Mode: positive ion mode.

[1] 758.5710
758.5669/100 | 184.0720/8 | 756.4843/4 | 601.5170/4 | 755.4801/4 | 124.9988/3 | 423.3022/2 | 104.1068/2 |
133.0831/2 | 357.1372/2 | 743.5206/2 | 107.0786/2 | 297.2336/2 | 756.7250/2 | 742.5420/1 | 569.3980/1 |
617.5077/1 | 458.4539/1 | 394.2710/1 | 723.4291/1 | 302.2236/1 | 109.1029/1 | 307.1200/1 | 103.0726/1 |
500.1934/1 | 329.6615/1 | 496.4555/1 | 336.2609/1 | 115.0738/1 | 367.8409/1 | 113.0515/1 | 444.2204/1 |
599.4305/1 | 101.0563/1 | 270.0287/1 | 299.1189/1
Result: Fragments are those of a phosphatidylcholine. Mass fits PC 34:2, C42H80NO8P, as [M+H]+. Retention 27.6 min.
Fragment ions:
m/z 758.5669 precursor
m/z 742.5420 C41H77NO8P+ (loss of CH4)
m/z 601.5170 C39H69O4+
m/z 458.4539 C28H60NO3+
m/z 423.3022 C25H44O3P+
m/z 336.2609 C17H39NO3P+
m/z 184.0720 C5H15NO4P+
m/z 124.9988 C2H6O4P+
m/z 115.0738 C6H11O2+
m/z 104.1068 C5H14NO+

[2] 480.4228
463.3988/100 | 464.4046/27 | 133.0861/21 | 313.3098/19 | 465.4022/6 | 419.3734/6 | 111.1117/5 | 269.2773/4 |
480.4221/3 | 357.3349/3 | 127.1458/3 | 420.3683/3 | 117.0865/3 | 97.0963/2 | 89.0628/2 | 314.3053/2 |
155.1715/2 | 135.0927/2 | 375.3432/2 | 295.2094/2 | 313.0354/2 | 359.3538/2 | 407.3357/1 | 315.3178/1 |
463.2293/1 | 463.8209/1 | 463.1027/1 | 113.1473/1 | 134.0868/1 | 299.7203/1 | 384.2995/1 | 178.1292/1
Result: C26H58NO6+; most likely C26H54O6 as [M+NH4]+. No structure assigned. Retention 33.1 min.
Fragment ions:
m/z 480.4221 precursor
m/z 463.3988 C26H55O6+ (loss of NH3)
m/z 419.3734 C24H51O5+ (loss of C2H7NO)
Structure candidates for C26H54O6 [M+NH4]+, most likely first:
2-[2-[2-[2-(2-hexadecoxyethoxy)ethoxy]ethoxy]ethoxy]ethanol, CCCCCCCCCCCCCCCCOCCOCCOCCOCCOCCO, p=46%
not listed, p=54%

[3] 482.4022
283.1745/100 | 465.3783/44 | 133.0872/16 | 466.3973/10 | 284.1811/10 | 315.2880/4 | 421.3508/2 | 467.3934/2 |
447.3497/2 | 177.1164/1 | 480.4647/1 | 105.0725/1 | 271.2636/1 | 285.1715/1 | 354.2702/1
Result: C25H56NO7+; most likely C25H52O7 as [M+NH4]+. No structure assigned. Retention 27.7 min.
Fragment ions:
m/z 465.3783 C25H53O7+ (loss of NH3)
m/z 283.1745 C12H27O7+
Structure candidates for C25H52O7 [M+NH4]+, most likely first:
CCCCCCCCCCCCCOCCOCCOCCOCCOCCOCCO, p=30%
CCCCCCCCCCCC(C)OCCOCCOCCOCCOCCOCCO (in silico), p=6%
CCCCCCC(CCCCC)COCCOCCOCCOCCOCCOCCO, p=3%
not listed, p=61%

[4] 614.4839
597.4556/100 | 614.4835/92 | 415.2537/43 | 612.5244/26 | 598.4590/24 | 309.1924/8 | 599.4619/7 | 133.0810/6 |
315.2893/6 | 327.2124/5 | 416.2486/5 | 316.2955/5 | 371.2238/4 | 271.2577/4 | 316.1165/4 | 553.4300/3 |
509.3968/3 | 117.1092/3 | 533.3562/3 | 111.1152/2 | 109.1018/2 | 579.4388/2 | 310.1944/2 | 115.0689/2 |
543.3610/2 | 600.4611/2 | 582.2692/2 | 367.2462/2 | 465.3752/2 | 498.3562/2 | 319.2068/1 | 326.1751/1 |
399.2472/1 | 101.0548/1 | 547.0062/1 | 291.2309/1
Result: C31H68NO10+; most likely C31H64O10 as [M+NH4]+. No structure assigned. Likely class: Organooxygen compounds. Retention 26.9 min.
Fragment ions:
m/z 614.4835 precursor
m/z 597.4556 C31H65O10+ (loss of NH3)
m/z 416.2486 C17H38NO10+
m/z 415.2537 C18H39O10+
m/z 371.2238 C16H35O9+
m/z 315.2893 C19H39O3+
Structure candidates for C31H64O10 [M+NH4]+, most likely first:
CCCCCCCCCCCCCOCCOCCOCCOCCOCCOCCOCCOCCOCCO, p=30%
CC(C)CCCCCCCCCCOCCOCCOCCOCCOCCOCCOCCOCCOCCO, p=7%
CCCCCCCCCCC(C)COCCOCCOCCOCCOCCOCCOCCOCCOCCO, p=5%
not listed, p=58%

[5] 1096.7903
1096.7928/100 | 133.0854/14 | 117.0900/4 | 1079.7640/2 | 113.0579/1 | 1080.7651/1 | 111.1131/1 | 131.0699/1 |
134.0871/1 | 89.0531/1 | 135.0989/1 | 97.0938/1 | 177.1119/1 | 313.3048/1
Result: C54H114NO20+; most likely C54H110O20 as [M+NH4]+. No structure assigned. Retention 32.1 min.
Fragment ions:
m/z 1096.7928 precursor
m/z 1080.7651 C53H110NO20+ (loss of CH4)
m/z 1079.7640 C54H111O20+ (loss of NH3)
m/z 177.1119 C8H17O4+
m/z 133.0854 C6H13O3+
m/z 131.0699 C6H11O3+
m/z 117.0900 C6H13O2+
m/z 113.0579 C6H9O2+
Structure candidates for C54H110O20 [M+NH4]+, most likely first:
CCCCCCCCCCCCCCCCOCCOCCOCCOCCOCCOCCOCCOCCOCCOCCOCCOCCOCCOCCOCCOCCOCCOCCOCCO, p=48%
not listed, p=52%

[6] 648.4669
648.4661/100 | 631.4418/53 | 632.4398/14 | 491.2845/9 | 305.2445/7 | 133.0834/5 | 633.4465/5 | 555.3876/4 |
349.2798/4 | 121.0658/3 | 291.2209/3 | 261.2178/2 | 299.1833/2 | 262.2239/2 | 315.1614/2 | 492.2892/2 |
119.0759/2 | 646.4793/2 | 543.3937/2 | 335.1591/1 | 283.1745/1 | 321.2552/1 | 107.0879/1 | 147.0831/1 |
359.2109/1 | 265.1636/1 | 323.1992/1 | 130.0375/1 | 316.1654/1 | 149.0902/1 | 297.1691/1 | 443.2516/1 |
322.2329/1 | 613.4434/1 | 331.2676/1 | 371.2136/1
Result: Ion formula C34H66NO10+; adduct and structure open. Retention 26.4 min.
Fragment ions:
m/z 648.4661 precursor
m/z 632.4398 C33H62NO10+ (loss of CH4)
m/z 631.4418 C34H63O10+ (loss of NH3)
m/z 555.3876 C31H55O8+ (loss of C3H11NO2)
m/z 491.2845 C24H43O10+
m/z 305.2445 C20H33O2+
m/z 299.1833 C16H27O5+
m/z 261.2178 C18H29O+
m/z 121.0658 C8H9O+

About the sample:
Organism or sample type: Bacteria (unidentified marine isolate)
MS platform: micrOTOF-Q II
Run details: medium: A1 liquid medium; insecticidal activity class: C; method: C18 reverse phase, ESI positive, micrOTOF-Q II; material: bacterial culture extract; extract: ethyl acetate
Data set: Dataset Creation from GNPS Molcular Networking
Keywords: Marine, Bacteria
